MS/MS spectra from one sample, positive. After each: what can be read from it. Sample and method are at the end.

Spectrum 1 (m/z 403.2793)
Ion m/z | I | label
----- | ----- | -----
93.0704 | 22 | 
95.0771 | 36 | 
108.0574 | 23 | 
115.9639 | 28 | 
118.0694 | 23 | 
119.0838 | 44 | 
119.9556 | 31 | 
122.0708 | 27 | 
123.0801 | 56 | C8H11O+
133.9695 | 22 | 
135.0797 | 37 | 
137.0589 | 33 | 
149.0957 | 33 | 
149.9865 | 25 | 
150.0673 | 119 | C9H10O2+•
151.0747 | 999 | C9H11O2+
151.1100 | 24 | 
152.0752 | 70 | 
152.1140 | 24 | 
154.0453 | 23 | 
173.0903 | 37 | 
175.1122 | 34 | 
177.0910 | 37 | 
178.0940 | 30 | 
179.9841 | 22 | 
191.1063 | 160 | C12H15O2+
200.9884 | 22 | 
202.0983 | 22 | 
205.1232 | 45 | 
319.1907 | 22 | 
358.2813 | 23 | 
386.2752 | 26 | 
397.9728 | 21 | 
403.2823 | 415 | precursor
Result: Composition C23H40NaO4+; not identified further. Another ion of the same compound would help confirm this. Retention 10.1 min.

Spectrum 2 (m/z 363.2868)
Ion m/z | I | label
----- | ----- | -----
91.0540 | 490 | C7H7+
93.0693 | 376 | C7H9+
95.0866 | 184 | 
105.0693 | 713 | C8H9+
107.0845 | 365 | C8H11+
109.1013 | 309 | C8H13+
119.0858 | 643 | C9H11+
120.0916 | 122 | 
121.0998 | 475 | 
122.1052 | 139 | 
131.0862 | 690 | C10H11+
133.1019 | 658 | C10H13+
135.1172 | 741 | C10H15+
145.1003 | 847 | C11H13+
147.1165 | 684 | C11H15+
149.1333 | 278 | 
159.1166 | 583 | C12H15+
161.1326 | 301 | C12H17+
163.1466 | 187 | 
173.1317 | 704 | C13H17+
174.1325 | 136 | 
175.1489 | 470 | 
187.1476 | 647 | C14H19+
188.1503 | 172 | 
189.1633 | 653 | C14H21+
201.1623 | 301 | 
203.1804 | 492 | 
205.1964 | 170 | 
215.1775 | 219 | 
217.1959 | 200 | 
243.2100 | 195 | C18H27+
245.2234 | 306 | 
247.2433 | 150 | 
285.2577 | 999 | C21H33+
286.2594 | 239 | 
317.1736 | 130 | 
Result: Composition C23H39O3+; not identified further. Retention 10.1 min.

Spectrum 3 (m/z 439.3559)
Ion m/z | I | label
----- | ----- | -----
95.0845 | 199 | C7H11+
107.0840 | 161 | 
109.0999 | 218 | 
119.0859 | 148 | C9H11+
121.1012 | 175 | C9H13+
133.1005 | 105 | C10H13+
135.1170 | 180 | C10H15+
145.0996 | 77 | 
147.1157 | 157 | C11H15+
149.1337 | 294 | 
153.0862 | 77 | 
159.1191 | 94 | 
161.1326 | 186 | C12H17+
163.1496 | 177 | 
173.1320 | 152 | C13H17+
175.1485 | 224 | C13H19+
177.1618 | 175 | 
189.1634 | 657 | C14H21+
190.1637 | 87 | 
191.1792 | 348 | C14H23+
201.1644 | 273 | 
202.1681 | 89 | 
203.1792 | 999 | C15H23+
204.1802 | 90 | 
205.1955 | 180 | C15H25+
217.1965 | 107 | 
229.1974 | 69 | 
231.2108 | 142 | C17H27+
235.1670 | 69 | 
243.2082 | 89 | 
245.2281 | 69 | 
257.2288 | 78 | 
283.2416 | 105 | C21H31+
329.2536 | 70 | 
394.3522 | 86 | 
439.3611 | 115 | precursor
Result: Composition C30H47O2+; not identified further. Likely class: Prenol lipids. Retention 10.4 min.

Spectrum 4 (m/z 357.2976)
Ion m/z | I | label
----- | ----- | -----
79.0548 | 151 | C6H7+
81.0700 | 137 | C6H9+
83.0846 | 61 | C6H11+
91.0542 | 169 | C7H7+
93.0697 | 299 | C7H9+
94.0718 | 38 | 
95.0481 | 50 | C6H7O+
95.0857 | 999 | C7H11+
96.0895 | 109 | 
97.1021 | 95 | 
98.9783 | 38 | 
99.0252 | 31 | 
107.0855 | 340 | C8H11+
109.1011 | 801 | C8H13+
110.1048 | 47 | 
111.1162 | 45 | C8H15+
119.0822 | 33 | 
121.1003 | 455 | C9H13+
122.1067 | 45 | 
123.1172 | 148 | C9H15+
135.1154 | 269 | 
136.1185 | 113 | 
137.1308 | 79 | 
139.1082 | 35 | 
145.1002 | 37 | 
149.1318 | 105 | C11H17+
151.1463 | 40 | 
163.0110 | 31 | 
163.1443 | 90 | 
187.0350 | 42 | 
187.1117 | 31 | 
191.1778 | 41 | 
261.2568 | 147 | C19H33+
279.2711 | 110 | 
280.2696 | 48 | 
293.1734 | 37 | 
Result: C21H41O4+; most likely C21H40O4 as [M+H]+. No structure assigned. Retention 10.5 min.

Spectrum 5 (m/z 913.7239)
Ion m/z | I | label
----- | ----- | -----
107.0729 | 40 | 
109.1008 | 44 | C8H13+
123.1180 | 39 | 
135.1118 | 37 | 
149.1327 | 50 | C11H17+
163.1455 | 59 | 
164.1496 | 40 | 
175.1441 | 70 | 
177.1639 | 99 | C13H21+
189.1642 | 88 | C14H21+
191.1792 | 999 | C14H23+
192.1810 | 158 | 
203.1786 | 498 | C15H23+
204.1819 | 87 | 
205.1912 | 133 | 
207.1740 | 56 | C14H23O+
217.1942 | 75 | C16H25+
218.1981 | 61 | 
221.1521 | 36 | 
221.1882 | 90 | 
223.1694 | 44 | C14H23O2+
231.2076 | 72 | 
235.1718 | 137 | 
247.1658 | 78 | 
249.1872 | 460 | 
250.1885 | 150 | 
261.2565 | 44 | C19H33+
393.3511 | 114 | C29H45+
411.3610 | 774 | C29H47O+
412.3656 | 282 | 
439.3577 | 846 | C30H47O2+
440.3622 | 380 | 
457.3614 | 41 | 
515.2690 | 39 | 
533.3802 | 43 | 
559.2777 | 41 | 
Result: Composition C60H97O6+; not identified further. Retention 10.8 min.

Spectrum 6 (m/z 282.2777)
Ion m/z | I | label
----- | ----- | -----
81.0674 | 125 | 
83.0865 | 117 | 
91.0546 | 291 | C7H7+
93.0689 | 295 | C7H9+
95.0856 | 830 | C7H11+
97.0648 | 268 | C6H9O+
97.1007 | 180 | C7H13+
100.0727 | 181 | 
105.0695 | 769 | C8H9+
107.0857 | 578 | C8H11+
109.1009 | 726 | C8H13+
110.1063 | 140 | 
111.0792 | 230 | 
111.1165 | 151 | C8H15+
114.0911 | 130 | C6H12NO+
119.0848 | 999 | C9H11+
120.0906 | 114 | 
121.0981 | 413 | 
123.1146 | 212 | 
133.1009 | 796 | C10H13+
134.1065 | 163 | 
135.1171 | 387 | C10H15+
137.0953 | 171 | C9H13O+
137.1314 | 159 | C10H17+
147.1154 | 709 | 
149.1297 | 293 | 
151.1454 | 111 | 
161.1324 | 423 | 
163.1480 | 164 | 
165.1280 | 181 | 
175.1468 | 242 | 
189.1607 | 198 | 
193.1606 | 160 | 
219.2104 | 131 | C16H27+
240.2702 | 196 | 
245.2254 | 380 | 
Result: Composition C18H36NO+; not identified further. Retention 10.9 min.

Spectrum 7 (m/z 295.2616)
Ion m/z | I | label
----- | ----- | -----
79.0556 | 80 | 
81.0342 | 35 | 
81.0703 | 70 | C6H9+
91.0375 | 36 | 
91.0555 | 110 | 
93.0447 | 26 | 
93.0689 | 129 | C7H9+
94.0736 | 33 | 
95.0492 | 642 | C6H7O+
95.0860 | 334 | C7H11+
96.0526 | 105 | 
96.0915 | 29 | 
97.0637 | 114 | C6H9O+
97.1009 | 134 | C7H13+
105.0706 | 115 | C8H9+
107.0841 | 273 | 
109.0698 | 26 | 
109.1002 | 82 | C8H13+
111.0835 | 67 | 
111.1191 | 65 | 
113.0590 | 999 | C6H9O2+
114.0619 | 90 | 
119.0858 | 66 | C9H11+
121.1009 | 284 | C9H13+
125.0970 | 83 | 
133.1037 | 28 | 
135.1163 | 199 | C10H15+
149.1307 | 161 | 
163.1485 | 36 | 
191.1772 | 48 | 
195.1799 | 43 | 
205.1961 | 26 | 
221.2278 | 34 | 
247.2397 | 42 | 
265.2529 | 71 | C18H33O+
Result: Composition C19H35O2+; not identified further. Retention 11.2 min.

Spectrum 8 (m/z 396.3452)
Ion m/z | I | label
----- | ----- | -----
81.0722 | 42 | 
83.0878 | 34 | 
86.0958 | 884 | C5H12N+
87.1029 | 31 | 
93.0466 | 30 | 
93.0729 | 31 | 
95.0855 | 163 | C7H11+
97.0646 | 41 | C6H9O+
107.0833 | 157 | 
108.0877 | 38 | 
109.1018 | 139 | C8H13+
111.0818 | 79 | 
111.1155 | 37 | 
121.1005 | 157 | C9H13+
123.0434 | 45 | 
123.1156 | 42 | 
124.1277 | 32 | 
132.1015 | 999 | C6H14NO2+
133.1070 | 58 | 
135.1156 | 187 | C10H15+
139.1103 | 35 | 
149.1330 | 125 | C11H17+
165.1642 | 35 | C12H21+
173.0063 | 36 | 
179.0763 | 28 | 
181.1607 | 31 | 
209.0743 | 60 | 
215.1696 | 31 | 
229.0549 | 35 | 
238.0717 | 37 | 
238.1153 | 43 | 
247.2087 | 30 | 
247.2460 | 30 | 
251.1022 | 29 | 
265.2501 | 65 | 
Result: [M+H]+ of FA 18:1 amide of leucine, C24H45NO3; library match, given at the level the spectrum supports. The chain is known only by its carbons and double bonds. Belongs to N-acyl amide. Retention 11.8 min.

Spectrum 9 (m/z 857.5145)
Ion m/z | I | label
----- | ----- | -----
169.0463 | 21 | 
203.0490 | 24 | 
265.0082 | 23 | 
283.0192 | 999 | C6H13NaO9P+
284.0220 | 70 | 
285.0286 | 33 | 
360.2310 | 23 | 
415.2227 | 29 | 
433.2323 | 78 | 
575.5046 | 145 | C37H67O4+
576.5076 | 73 | 
597.4857 | 25 | 
615.4598 | 20 | 
857.5222 | 116 | precursor
Result: C43H79NaO13P+; most likely C43H79O13P as [M+Na]+. No structure assigned. Likely class: Glycerophospholipids. Retention 13.0 min.

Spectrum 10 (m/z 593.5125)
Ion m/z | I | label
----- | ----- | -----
83.0864 | 53 | 
91.0544 | 131 | C7H7+
93.0730 | 61 | 
95.0669 | 61 | 
95.0855 | 131 | C7H11+
97.1020 | 174 | C7H13+
107.0833 | 83 | 
109.0998 | 55 | 
123.1150 | 84 | 
137.1324 | 56 | C10H17+
147.1185 | 127 | 
149.1315 | 91 | C11H17+
161.1272 | 104 | 
175.1459 | 103 | 
189.1627 | 129 | C14H21+
191.1763 | 60 | 
197.0772 | 60 | 
239.2395 | 227 | 
240.2439 | 53 | 
245.2266 | 72 | C18H29+
257.2457 | 62 | 
258.2511 | 53 | 
263.2360 | 223 | C18H31O+
310.3116 | 487 | 
311.3068 | 123 | 
312.3242 | 122 | 
313.2721 | 999 | C19H37O3+
314.2791 | 175 | 
315.3008 | 59 | 
327.3369 | 109 | 
336.2541 | 92 | 
337.2737 | 600 | C21H37O3+
338.2847 | 127 | 
574.4448 | 63 | 
575.5107 | 193 | 
576.5103 | 113 | C37H68O4+•
Result: C37H69O5+; most likely C37H68O5 as [M+H]+. No structure assigned. Likely class: Glycerolipids. Retention 14.8 min.

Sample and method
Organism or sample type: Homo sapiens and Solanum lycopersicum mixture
Acquired on: maXis
Preparation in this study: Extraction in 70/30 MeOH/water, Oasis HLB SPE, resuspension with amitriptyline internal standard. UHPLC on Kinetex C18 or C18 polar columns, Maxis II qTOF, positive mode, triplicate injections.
Extract: 70/30 methanol/water, SPE Oasis HLB
Material: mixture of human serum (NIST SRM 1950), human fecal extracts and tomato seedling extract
Serum percent: 0
Data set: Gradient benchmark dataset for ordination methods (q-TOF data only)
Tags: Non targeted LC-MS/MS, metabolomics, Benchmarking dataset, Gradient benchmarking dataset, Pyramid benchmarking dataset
